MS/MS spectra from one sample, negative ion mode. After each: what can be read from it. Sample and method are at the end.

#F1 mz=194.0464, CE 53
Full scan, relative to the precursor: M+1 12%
65.040	33	C5H5-
74.025	410	C2H4NO2- glycinate
79.958	53
91.974	21
93.035	999	C6H5O-
100.005	491	C3H2NO3- loss of C6H6O
118.031	30
123.046	25	C7H7O2- loss of C2HNO2
150.057	143	C8H8NO2- loss of CO2
194.047	139	precursor
Annotation: [M-H]-, C9H9NO4, O=C(O)CNC(=O)c1ccc(O)cc1, 4-Hydroxyhippuric acid [level 2]. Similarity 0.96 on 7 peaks. Retention time: 3.5 min.

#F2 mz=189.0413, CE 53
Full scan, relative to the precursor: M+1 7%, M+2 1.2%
58.006	83
68.998	189	C3HO2-
71.014	138	C3H3O2-
72.993	50	C2HO3-
73.029	34
86.001	111
96.994	40
98.002	46
99.010	500	C4H3O3- loss of C3H6O3
103.060	21
113.997	43
129.021	999	C5H5O4- loss of C2H4O2
174.018	218	C6H6O6-•
189.041	451	precursor
Annotation: The ion is C7H9O6-. Estimated probability 0.91. Retention time: 3.9 min.

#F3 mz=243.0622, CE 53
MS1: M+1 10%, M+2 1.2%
51.004	44
54.013	46
69.035	56	C4H5O-
78.927	53
91.976	102
110.027	165
111.022	127
140.036	131	C6H6NO3-
145.023	62
153.032	999	C6H5N2O3- loss of C3H6O3
183.042	136	C7H7N2O4- loss of C2H4O2
243.063	271	precursor
Annotation: The ion is C9H11N2O6-. Estimated probability 1.00. Retention time: 8.0 min.

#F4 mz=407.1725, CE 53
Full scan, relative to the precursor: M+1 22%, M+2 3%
72.009	50	C2H2NO2-
74.025	98	C2H4NO2-
91.976	31
116.052	535
142.067	143	C10H8N-
159.094	53
203.083	999	C11H11N2O2-
264.074	25
297.942	27
306.132	31
Annotation: The ion is C22H23N4O4-. Estimated probability 0.99. Retention time: 9.0 min.

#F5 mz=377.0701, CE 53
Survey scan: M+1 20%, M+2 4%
65.040	172	C5H5-
79.958	211
91.976	108
100.003	100
107.052	988	C7H7O-
112.084	102
119.051	324	C8H7O-
121.030	220	C7H5O2-
121.068	225
131.051	212	C9H7O-
143.051	156	C10H7O-
145.067	179	C10H9O-
165.057	123	C9H9O3-
189.057	277	C11H9O3-
253.123	615	C17H17O2-
297.114	651	C18H17O4- loss of SO3
377.070	999	precursor
Annotation: Likely formula C18H18O7S ([M-H]-, ion C18H17O7S-). Estimated probability 0.97. Retention time: 7.3 min.
Structure candidates for C18H18O7S [M-H]-, most likely first: Enterolactone 3''-sulfate, O=C1OCC(Cc2cccc(OS(=O)(=O)O)c2)C1Cc1cccc(O)c1: 0.30; Enterolactone 3'-sulfate, O=C1OCC(Cc2cccc(O)c2)C1Cc1cccc(OS(=O)(=O)O)c1: 0.16; other: 0.54

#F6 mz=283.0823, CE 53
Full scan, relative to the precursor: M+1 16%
52.971	54
59.014	158	C2H3O2-
71.014	103	C3H3O2-
75.009	65	C2H3O3-
85.030	63	C4H5O2-
99.010	89	C4H3O3-
107.051	999	C7H7O-
113.026	88
196.771	67
224.926	74
283.082	167	precursor
Annotation: Likely formula C13H16O7 ([M-H]-, ion C13H15O7-). Estimated probability 0.94. Retention time: 4.1 min.

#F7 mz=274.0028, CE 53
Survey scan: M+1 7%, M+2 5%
59.915	21
74.025	545	C2H4NO2- glycinate
91.066	25
93.036	999	C6H5O-
100.005	465	C3H2NO3-
118.032	44
149.153	26
150.057	84	C8H8NO2-
194.047	222	C9H8NO4- loss of SO3
243.222	24
255.165	24
274.003	357	precursor
Annotation: C9H9NO7S, seen as [M-H]-. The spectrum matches 4-Hydroxyhippuric acid sulfate, O=C(O)CNC(=O)c1ccc(OS(=O)(=O)O)cc1 (MSI level 2). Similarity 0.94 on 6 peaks. Retention time: 8.1 min.

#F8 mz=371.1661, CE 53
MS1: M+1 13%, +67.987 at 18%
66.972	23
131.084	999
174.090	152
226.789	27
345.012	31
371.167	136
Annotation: The ion is C12H24N6NaO6-. Another ion of the same compound would help confirm this. Estimated probability 0.96. Retention time: 12.7 min.

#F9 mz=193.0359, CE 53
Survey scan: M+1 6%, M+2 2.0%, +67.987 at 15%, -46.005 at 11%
59.014	799	C2H3O2-
62.040	224
71.014	805	C3H3O2-
71.884	263
72.993	999	C2HO3-
85.030	350	C4H5O2-
90.004	294
95.868	281
113.026	396
171.981	239
Annotation: The ion is C6H9O7-. Estimated probability 0.92. Retention time: 12.1 min.

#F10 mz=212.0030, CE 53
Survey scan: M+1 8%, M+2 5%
57.984	42
79.958	898
80.966	127	HO3S-
104.051	156	C7H6N-
112.116	48
131.039	306	C8H5NO-•
132.047	999	C8H6NO- loss of SO3
148.044	59
170.916	53
212.003	648	precursor
Annotation: The ion is C8H6NO4S-. Estimated probability 0.92. Retention time: 5.3 min.

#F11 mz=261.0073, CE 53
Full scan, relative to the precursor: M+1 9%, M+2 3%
57.034	66	C3H5O-
64.074	29
79.958	79
80.917	171
87.005	34
91.975	82
95.051	680	C6H7O-
135.046	50	C8H7O2-
137.062	999	C8H9O2-
166.126	37
181.052	59	C9H9O4- loss of SO3
261.008	564	precursor
Annotation: Likely formula C9H10O7S ([M-H]-, ion C9H9O7S-). Estimated probability 0.98. Retention time: 7.8 min.
Structure candidates for C9H10O7S [M-H]-, most likely first: 3-(3-hydroxy-5-sulfooxyphenyl)propanoic acid, O=C(O)CCc1cc(O)cc(OS(=O)(=O)O)c1: 0.17; other: 0.83

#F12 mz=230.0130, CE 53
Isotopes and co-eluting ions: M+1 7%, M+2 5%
69.961	72
79.958	77
91.977	74
107.039	999	C6H5NO-•
107.135	97
150.057	871	C8H8NO2- loss of SO3
230.013	184	precursor
Annotation: [M-H]- of C8H9NO5S: Paracetamol sulfate, CC(=O)Nc1ccc(OS(=O)(=O)O)cc1. Likely class: Organic sulfuric acids and derivatives. Estimated probability 0.93. Retention time: 3.8 min.
Structure candidates for C8H9NO5S [M-H]-, most likely first: Paracetamol sulfate, CC(=O)Nc1ccc(OS(=O)(=O)O)cc1: 0.93; other: 0.07

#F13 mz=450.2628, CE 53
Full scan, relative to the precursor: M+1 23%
50.031	63
78.959	902	O3P-
91.907	65
138.014	81
148.808	79
162.847	64
196.039	78	C5H11NO5P-
241.263	72
253.218	452	C16H29O2-
450.262	999	precursor
Annotation: Lipid: LPE 16:1 (C21H42NO7P, [M-H]-). Retention time: 8.1 min.

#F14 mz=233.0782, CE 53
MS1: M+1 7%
74.025	797	C2H4NO2-
91.976	379
104.036	790	C3H6NO3-
128.037	999	C5H6NO3-
141.068	410	C6H9N2O2- loss of C2H4O4
Annotation: The ion is C8H13N2O6-. Estimated probability 0.99. Retention time: 13.1 min.

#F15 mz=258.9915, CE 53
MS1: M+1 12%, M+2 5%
95.939	88
134.039	364	C8H6O2-•
135.046	999	C8H7O2-
179.036	545	C9H7O4- loss of SO3
207.036	98
258.993	182	precursor
Annotation: Likely formula C9H8O7S ([M-H]-, ion C9H7O7S-). Estimated probability 0.99. Retention time: 4.0 min.
Structure candidates for C9H8O7S [M-H]-, most likely first: caffeic acid 3-sulfate, O=C(O)C=Cc1ccc(O)c(OS(=O)(=O)O)c1: 0.12; Caffeic acid 4-O-sulfate, O=C(O)C=Cc1ccc(OS(=O)(=O)O)c(O)c1: 0.11; other: 0.77

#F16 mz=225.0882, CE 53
52.019	49	C3H2N-
82.030	999	C4H4NO-
95.901	47
110.026	73
116.003	50
120.892	45
126.906	152
127.999	47	C4H2NO4- loss of C6H11N
128.047	47
137.045	54
153.068	51	C7H9N2O2- loss of C3H4O2
176.125	65
181.100	386	C9H13N2O2- loss of CO2
225.089	557	precursor
Annotation: Likely formula C10H14N2O4 ([M-H]-, ion C10H13N2O4-). Estimated probability 0.91. Retention time: 3.5 min.
Structure candidates for C10H14N2O4 [M-H]-, most likely first: PyroGlu-Pro, O=C1CCC(C(=O)N2CCCC2C(=O)O)N1: 0.45; O=C(O)C1CCC(=O)N1C(=O)C1CCCN1: 0.09; CC1NC(C(=O)N2CCCC2C(=O)O)=CO1: 0.05; Cc1ocnc1C(=O)NC(C(=O)O)C(C)C: 0.04; Cc1coc(C(=O)NC(C(=O)O)C(C)C)n1: 0.04; other: 0.33

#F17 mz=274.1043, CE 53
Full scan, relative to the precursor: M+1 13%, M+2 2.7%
83.063	207	C4H7N2-
120.889	223
127.052	376	C5H7N2O2-
128.037	888	C5H6NO3-
145.063	999	C5H9N2O3-
159.077	238
238.882	192
274.104	539	precursor
Annotation: The ion is C10H16N3O6-. Estimated probability 1.00. Retention time: 13.0 min.

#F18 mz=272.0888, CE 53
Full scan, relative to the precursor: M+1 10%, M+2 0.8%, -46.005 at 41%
66.035	276	C4H4N-
91.977	54
93.047	488	C5H5N2-
96.999	49
122.923	63
131.935	62
135.058	67	C7H7N2O-
226.084	999	C9H12N3O4- loss of CH2O2
272.087	67	precursor
Annotation: The ion is C10H14N3O6-. Estimated probability 0.99. Retention time: 8.7 min.

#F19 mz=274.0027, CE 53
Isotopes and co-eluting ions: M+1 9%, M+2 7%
91.976	126
93.035	763	C6H5O-
150.057	999	C8H8NO2-
165.216	76
182.071	69
194.046	415	C9H8NO4- loss of SO3
224.142	81
274.003	826	precursor
Annotation: Likely formula C9H9NO7S ([M-H]-, ion C9H8NO7S-). Estimated probability 0.98. Retention time: 7.8 min.
Structure candidates for C9H9NO7S [M-H]-, most likely first: 4-Hydroxyhippuric acid sulfate, O=C(O)CNC(=O)c1cccc(OS(=O)(=O)O)c1: 0.26; other: 0.74

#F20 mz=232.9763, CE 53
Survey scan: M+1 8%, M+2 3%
81.036	81	C5H5O-
83.923	44
91.974	54
108.023	290	C6H4O2-•
109.031	999	C6H5O2-
125.912	46
135.944	48
153.020	422	C7H5O4- loss of SO3
174.052	58
187.144	51
232.977	66	precursor
Annotation: The ion is C7H5O7S-. Likely class: Organic sulfuric acids and derivatives. Estimated probability 0.96. Retention time: 5.7 min.

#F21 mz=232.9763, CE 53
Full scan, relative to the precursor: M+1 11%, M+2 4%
61.958	44
75.044	38
91.020	60
91.976	46
96.961	38
108.023	339	C6H4O2-•
109.031	999	C6H5O2-
153.020	421	C7H5O4- loss of SO3
173.168	44
232.976	183	precursor
Annotation: The ion is C7H5O7S-. Likely class: Organic sulfuric acids and derivatives. Estimated probability 0.96. Retention time: 6.2 min.

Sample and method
Organism or sample type: Rattus norvegicus
MS platform: Thermo Q Exactive Orbitrap
This injection: time: 3 weeks treatment; health: control (group housed); material: serum; treatment: vehicle (saline); chromatography: HILIC; SeQuant ZIC-HILIC (150 x 2.1mm,5um); group: Control
Project: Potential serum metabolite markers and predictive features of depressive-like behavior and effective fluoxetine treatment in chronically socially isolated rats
